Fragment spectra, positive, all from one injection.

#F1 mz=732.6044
571.5514 = 210 C39H71O2+ loss of C2H11NO7, 570.5511 = 513 C35H72NO4+ loss of C6H10O5, 554.5455 = 77, 553.5417 = 406, 552.5400 = 1000 C35H70NO3+ loss of C6H12O6, 535.5278 = 76 C39H67+ loss of C2H15NO9
534.5278 = 179 C35H68NO2+ loss of C6H14O7, 302.3070 = 102 C18H40NO2+, 298.3125 = 72 C19H40NO+, 285.3010 = 51, 284.2973 = 199 C18H38NO+, 266.2887 = 68
C41H82NO9+; most likely C41H81NO9 as [M+H]+. No structure assigned. Retention time: 580 s.

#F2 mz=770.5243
767.5384 = 81, 767.4133 = 58, 713.5421 = 75, 512.5072 = 106 C32H66NO3+, 511.4955 = 426, 510.4932 = 1000 C32H64NO3+
337.1653 = 47 C18H25O6+, 329.2435 = 88, 312.2934 = 75 C19H38NO2+, 298.2856 = 67, 209.0816 = 67 C11H13O4+, 202.1095 = 60 C9H16NO4+
C38H77NO12P+; most likely C38H76NO12P as [M+H]+. No structure assigned. Retention time: 529 s.

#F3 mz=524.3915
522.6054 = 331, 384.3743 = 400, 383.3716 = 778 C28H47+ loss of C2H8NO4P, 233.2308 = 130, 215.1826 = 149, 175.1495 = 213 C13H19+
161.1342 = 506 C12H17+, 149.1348 = 120, 147.1192 = 432, 142.0282 = 1000 C2H9NO4P+, 135.1198 = 160, 121.1043 = 191
109.1038 = 115, 95.0861 = 159 C7H11+
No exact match. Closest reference: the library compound, CC(C)CCCC(C)C1CCC2C3CC=C4CC(OP(=O)(O)OCCN)CCC4(C)C3CCC12C ([M+H]+ 510.3707), shifted by +14.0157 (+CH2). So [M+H]+ of C30H54NO4P. Most simply one more CH2 (methylated form or homolog), position undetermined. The scaffold is a hypothesis. Retention time: 497 s.

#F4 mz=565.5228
266.2583 = 204, 265.2561 = 1000 C18H33O+, 247.2444 = 530 C18H31+, 177.1664 = 164 C13H21+, 163.1511 = 223, 153.1290 = 202 C10H17O+
149.1345 = 321 C11H17+, 139.1120 = 143 C9H15O+, 135.1197 = 279, 121.1033 = 284, 111.1182 = 205 C8H15+, 109.1022 = 201 C8H13+
97.1024 = 156 C7H13+, 95.0861 = 159 C7H11+
The ion is C36H69O4+. Retention time: 505 s.

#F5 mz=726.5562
726.5538 = 1000 precursor, 723.5021 = 9, 686.4487 = 9, 685.4305 = 8, 565.5054 = 19, 564.5016 = 54
528.3578 = 13 C26H51NNaO8+ loss of C13H26O, 515.3503 = 9, 514.3398 = 12 C25H49NNaO8+, 388.8511 = 7, 216.9271 = 8, 184.8899 = 7
[M+Na]+ of HexCer 33:0;O3, C39H77NO9. This ion alone may not settle the call. Retention time: 546 s.

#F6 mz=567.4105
424.3705 = 355, 423.3668 = 1000 C30H47O+ loss of C6H8O4, 269.2314 = 131, 229.1975 = 167 C17H25+, 217.1977 = 158 C16H25+, 215.1829 = 165
203.1821 = 495 C15H23+, 201.1662 = 451 C15H21+, 189.1672 = 159, 177.1663 = 186 C13H21+, 163.1503 = 154 C12H19+, 161.1347 = 126 C12H17+
133.1032 = 130 C10H13+, 95.0870 = 170 C7H11+
The ion is C36H55O5+. Class: Prenol lipids. Retention time: 464 s.

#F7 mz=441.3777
229.1978 = 792 C17H25+, 215.1824 = 596 C16H23+, 203.1819 = 729 C15H23+, 175.1502 = 606 C13H19+, 163.1504 = 1000 C12H19+, 161.1348 = 776 C12H17+
149.1348 = 616, 147.1192 = 657, 135.1191 = 688, 133.1029 = 601 C10H13+, 121.1029 = 616 C9H13+, 119.0876 = 516
107.0873 = 574 C8H11+, 95.0871 = 761 C7H11+
The ion is C30H49O2+. Class: Prenol lipids. Retention time: 438 s.

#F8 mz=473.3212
471.3282 = 62, 417.2628 = 149, 362.1985 = 218, 361.1962 = 1000 C21H30O3P+ loss of C8H16, 306.1388 = 178 C17H23O3P+•, 305.1324 = 598 C17H22O3P+ loss of C12H24
249.0703 = 209
C29H46O3P+; most likely C29H45O3P as [M+H]+. No structure assigned. Class: Benzene and substituted derivatives. Retention time: 543 s.
Chance of each structure for C29H45O3P [M+H]+: 0.25 CC(C)(C)c1ccc(OP(C)(=O)Oc2ccc(C(C)(C)C)cc2C(C)(C)C)c(C(C)(C)C)c1; 0.14 bis(2,4-ditert-butylphenyl) methyl phosphite, COP(Oc1ccc(C(C)(C)C)cc1C(C)(C)C)Oc1ccc(C(C)(C)C)cc1C(C)(C)C; 0.11 Cc1cc(C(C)(C)C)c(OP(O)Oc2ccc(C(C)(C)C)cc2C(C)(C)C)c(C(C)(C)C)c1; 0.50 not listed

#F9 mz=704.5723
543.5219 = 216, 542.5193 = 472 C33H68NO4+ loss of C6H10O5, 526.5121 = 54, 525.5114 = 398, 524.5090 = 1000 C33H66NO3+ loss of C6H12O6, 507.5033 = 100
506.4982 = 254 C33H64NO2+ loss of C6H14O7, 288.2921 = 45 C17H38NO2+, 284.2969 = 58 C18H38NO+, 271.2856 = 48, 270.2819 = 282 C17H36NO+, 266.2878 = 40 C18H36N+
254.2520 = 77, 252.2712 = 93 C17H34N+
C39H78NO9+; most likely C39H77NO9 as [M+H]+. No structure assigned. Retention time: 546 s.

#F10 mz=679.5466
540.5297 = 83, 539.5282 = 413, 538.5224 = 1000 C34H68NO3+ loss of C2H8NO4P, 521.5145 = 40, 312.2943 = 137, 294.2838 = 44
195.0061 = 51, 142.9402 = 260
C36H76N2O7P+; most likely C36H75N2O7P as [M+H]+. No structure assigned. Retention time: 553 s.

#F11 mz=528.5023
511.4948 = 408, 510.4915 = 1000 C32H64NO3+ loss of H2O, 493.4827 = 178, 492.4823 = 583 C32H62NO2+ loss of 2 H2O, 300.2937 = 128 C18H38NO2+, 284.2958 = 101 C18H38NO+
270.2820 = 406 C17H36NO+, 257.2704 = 120, 256.2657 = 604 C16H34NO+, 252.2701 = 172 C17H34N+, 238.2554 = 355 C16H32N+, 184.8914 = 91
158.9647 = 102, 95.0866 = 126 C7H11+
C32H66NO4+; most likely C32H65NO4 as [M+H]+. No structure assigned. Class: Sphingolipids. Retention time: 575 s.

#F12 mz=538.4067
398.3898 = 276, 397.3853 = 748 C29H49+ loss of C2H8NO4P, 261.2619 = 99, 257.2288 = 97 C19H29+, 229.1972 = 86 C17H25+, 215.1817 = 107 C16H23+
175.1492 = 201 C13H19+, 161.1344 = 278 C12H17+, 149.1334 = 158 C11H17+, 147.1192 = 267, 142.0282 = 1000 C2H9NO4P+, 135.1172 = 135 C10H15+
133.1015 = 94 C10H13+, 109.1030 = 120 C8H13+
[M+H]+ of C31H56NO4P; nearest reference CCC(CCC(C)C1CCC2C3CC=C4CC(OP(=O)(O)OCCN)CCC4(C)C3CCC12C)C(C)C, or a close isomer. Retention time: 526 s.

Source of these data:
Sample origin: Mus musculus
Acquired on: maXis
Health: healthy
Sex: female
Time: day 10
Method: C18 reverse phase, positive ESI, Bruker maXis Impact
Treatment: Salmonella infection
Material: feces
Extract: 50% methanol
Data set: SEED - Mouse Fecal Samples
Accession: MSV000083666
